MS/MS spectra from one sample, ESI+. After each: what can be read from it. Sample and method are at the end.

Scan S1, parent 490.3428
249.067 12 C13H14O3P+
305.130 37 C17H22O3P+
306.139 7
361.130 3
361.192 100 C21H30O3P+
362.195 25
417.255 42 C25H38O3P+
418.258 13
473.318 28 C29H46O3P+
474.321 12
Call: Composition C29H49NO3P+; not identified further. Another ion of the same compound would help confirm this. Estimated probability 0.90. RT = 6.1 min

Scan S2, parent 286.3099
81.071 1 C6H9+
83.087 3 C6H11+
85.102 19 C6H13+
86.105 1
93.934 1
97.102 1 C7H13+
110.072 1
111.093 1
112.089 1
123.084 1
124.089 1
151.099 1
163.099 1
212.970 1
240.236 1
241.241 1
263.896 1
268.302 1
279.932 1
286.310 100 C18H40NO+ (precursor)
Call: Composition C18H40NO+; not identified further. Estimated probability 0.99. RT = 7.1 min

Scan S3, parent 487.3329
263.083 25 C14H16O3P+
264.090 4
319.145 41 C18H24O3P+
320.149 10
375.208 100 C22H32O3P+
376.211 30
431.271 32 C26H40O3P+
432.273 11
487.333 7 C30H48O3P+ (precursor)
Call: Likely formula C30H47O3P ([M+H]+, ion C30H48O3P+). Likely class: Benzene and substituted derivatives. Estimated probability 0.96. RT = 6.2 min.
Candidates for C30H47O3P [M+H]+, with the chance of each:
CCP(=O)(Oc1ccc(C(C)(C)C)cc1C(C)(C)C)Oc1ccc(C(C)(C)C)cc1C(C)(C)C (in silico), p=0.08
bis(2,4-ditert-butyl-6-methylphenyl) hydrogen phosphite, Cc1cc(C(C)(C)C)cc(C(C)(C)C)c1OP(O)Oc1c(C)cc(C(C)(C)C)cc1C(C)(C)C, p=0.06
bis(2,4-ditert-butylphenyl) ethyl phosphite, CCOP(Oc1ccc(C(C)(C)C)cc1C(C)(C)C)Oc1ccc(C(C)(C)C)cc1C(C)(C)C, p=0.04
bis(2,6-ditert-butyl-4-methylphenyl) hydrogen phosphite, Cc1cc(C(C)(C)C)c(OP(O)Oc2c(C(C)(C)C)cc(C)cc2C(C)(C)C)c(C(C)(C)C)c1, p=0.04
something else, p=0.78

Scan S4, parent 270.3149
83.061 1
85.102 13 C6H13+
107.062 1
109.102 1
110.072 2
112.088 1
122.072 1
134.072 1
136.088 1
137.084 1
147.068 2
148.088 1
149.083 1
151.099 1
163.100 1
187.099 1
189.115 1
190.109 1
229.120 4
230.144 1
240.234 1
270.315 100 C18H40N+ (precursor)
Call: Composition C18H40N+; not identified further. Likely class: Organonitrogen compounds. Estimated probability 1.00. RT = 6.8 min

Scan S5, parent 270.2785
83.086 4 C6H11+
84.081 5 C5H10N+
85.102 4 C6H13+
97.102 3 C7H13+
102.092 4 C5H12NO+
158.154 4 C9H20NO+
228.232 67 C14H30NO+
229.235 50
230.238 6
270.279 100 C17H36NO+ (precursor)
Call: Likely formula C17H35NO ([M+H]+, ion C17H36NO+). Estimated probability 0.92. RT = 5.8 min

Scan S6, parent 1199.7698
163.112 3
203.143 6 C14H19O+
219.174 100 C15H23O+ (*Cc1cc(C(C)(C)C)c(O)c(C(C)(C)C)c1)
220.177 19
221.181 3
565.231 4
921.583 4
1199.772 34 C73H108NaO12+ (precursor)
Call: Best structure, with high confidence: Antioxidant 1010, CC(C)(C)c1cc(CCC(=O)OCC(COC(=O)CCc2cc(C(C)(C)C)c(O)c(C(C)(C)C)c2)(COC(=O)CCc2cc(C(C)(C)C)c(O)c(C(C)(C)C)c2)COC(=O)CCc2cc(C(C)(C)C)c(O)c(C(C)(C)C)c2)cc(C(C)(C)C)c1O (C73H108O12, [M+Na]+). Estimated probability 0.95. RT = 6.9 min.
Candidates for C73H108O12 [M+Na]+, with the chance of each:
Antioxidant 1010, CC(C)(C)c1cc(CCC(=O)OCC(COC(=O)CCc2cc(C(C)(C)C)c(O)c(C(C)(C)C)c2)(COC(=O)CCc2cc(C(C)(C)C)c(O)c(C(C)(C)C)c2)COC(=O)CCc2cc(C(C)(C)C)c(O)c(C(C)(C)C)c2)cc(C(C)(C)C)c1O, p=0.95
something else, p=0.05

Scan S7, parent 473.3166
249.067 27 C13H14O3P+
250.070 4
305.130 47 C17H22O3P+
306.133 11
361.192 100 C21H30O3P+
362.195 27
417.255 33 C25H38O3P+
418.258 12
473.317 8 C29H46O3P+ (precursor)
Call: Likely formula C29H45O3P ([M+H]+, ion C29H46O3P+). Likely class: Benzene and substituted derivatives. Estimated probability 0.94. RT = 6.1 min.
Candidates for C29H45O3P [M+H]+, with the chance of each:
CC(C)(C)c1ccc(OP(C)(=O)Oc2ccc(C(C)(C)C)cc2C(C)(C)C)c(C(C)(C)C)c1, p=0.25
bis(2,4-ditert-butylphenyl) methyl phosphite, COP(Oc1ccc(C(C)(C)C)cc1C(C)(C)C)Oc1ccc(C(C)(C)C)cc1C(C)(C)C, p=0.14
Cc1cc(C(C)(C)C)c(OP(O)Oc2ccc(C(C)(C)C)cc2C(C)(C)C)c(C(C)(C)C)c1, p=0.11
something else, p=0.50

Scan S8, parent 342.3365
76.076 65 C3H10NO+
81.071 7
85.077 28
86.080 3
95.086 9 C7H11+
96.082 4
105.034 20
109.103 5
163.075 27
324.289 4
324.326 100 C21H42NO+
325.335 28
342.336 15 C21H44NO2+ (precursor)
Call: Likely formula C21H43NO2 ([M+H]+, ion C21H44NO2+). Likely class: Fatty Acyls. Estimated probability 0.87. RT = 5.9 min.
Candidates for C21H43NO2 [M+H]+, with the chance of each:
N-(2-hydroxypropyl)octadecanamide, CCCCCCCCCCCCCCCCCC(=O)NCC(C)O, p=0.13
something else, p=0.87

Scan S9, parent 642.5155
85.077 6
85.103 20
87.046 8
89.060 100 C4H9O2+
90.064 5
95.086 5 C7H11+
97.102 3
111.118 4
117.093 8
133.086 58 C6H13O3+
177.112 25 C8H17O4+
195.104 3
223.100 8
241.110 7
283.262 33 C18H35O2+
284.271 7
415.257 5 C18H39O10+
625.496 3
Call: Likely formula C33H68O10 ([M+NH4]+, ion C33H72NO10+). Likely class: Organooxygen compounds. Estimated probability 0.95. RT = 5.9 min.
Candidates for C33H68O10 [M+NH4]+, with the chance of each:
CCCCCCCCCCCCCCCOCCOCCOCCOCCOCCOCCOCCOCCOCCO, p=0.51
something else, p=0.49

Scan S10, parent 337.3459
79.055 2 C6H7+
81.070 45 C6H9+
83.086 30 C6H11+
85.102 28 C6H13+
95.086 48 C7H11+
96.090 4
97.066 4 C6H9O+
97.102 31 C7H13+
107.086 2 C8H11+
109.101 31 C8H13+
111.082 3 C7H11O+
111.117 14 C8H15+
121.102 3 C9H13+
123.117 12 C9H15+
125.134 3 C9H17+
135.118 4
137.134 6 C10H17+
298.310 21
303.310 5
319.341 7
321.321 7
337.346 100 C23H45O+ (precursor)
Call: Composition C23H45O+; not identified further. Another ion of the same compound would help confirm this. Estimated probability 0.95. RT = 6.3 min

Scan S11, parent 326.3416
83.086 4
84.081 7 C5H10N+
97.102 3
284.294 100 C18H38NO+
285.298 78
286.306 16
326.341 22 C21H44NO+ (precursor)
Call: Composition C21H44NO+; not identified further. Estimated probability 0.98. RT = 6.2 min

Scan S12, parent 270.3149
83.061 1
83.086 1 C6H11+
85.102 13 C6H13+
86.105 1
95.087 1
110.073 1
122.072 1
134.072 1
136.087 1
137.083 1
147.068 1
148.087 1
149.084 2
151.099 1
163.099 1
187.099 1
188.095 1
190.110 1
229.124 2
230.142 1
240.235 2
270.315 100 C18H40N+ (precursor)
Call: Composition C18H40N+; not identified further. Likely class: Organonitrogen compounds. Estimated probability 1.00. RT = 6.4 min

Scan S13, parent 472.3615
79.055 4
81.070 4 C6H9+
125.060 16 C7H9O2+
135.044 7 C8H7O2+
153.054 60 C8H9O3+
154.058 6
155.070 9 C8H11O3+
171.065 100 C8H11O4+
172.068 12
283.190 6 C16H27O4+
361.191 3
362.230 4
Call: Likely formula C26H46O6 ([M+NH4]+, ion C26H50NO6+). Estimated probability 0.92. RT = 6.0 min

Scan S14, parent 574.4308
89.061 6
121.066 7
123.082 9
133.087 6
141.056 4
149.061 7
151.077 27
167.070 12 C9H11O3+
169.052 40 C11H7NO+•
169.087 12 C9H13O3+
179.073 9
185.081 19 C9H13O4+
195.068 40 C13H9NO+•
197.081 32 C10H13O4+
223.060 28 C11H11O5+
241.070 100 C11H13O6+
242.075 14
259.081 14 C11H15O7+
297.134 19 C15H21O6+
298.141 6
315.148 11
493.398 4
Call: Composition C31H60NO8+; not identified further. Estimated probability 0.95. RT = 5.9 min

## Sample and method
Instrument: Orbitrap (Q-Exactive)
Study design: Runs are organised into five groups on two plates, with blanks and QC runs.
Run type: blank
Repository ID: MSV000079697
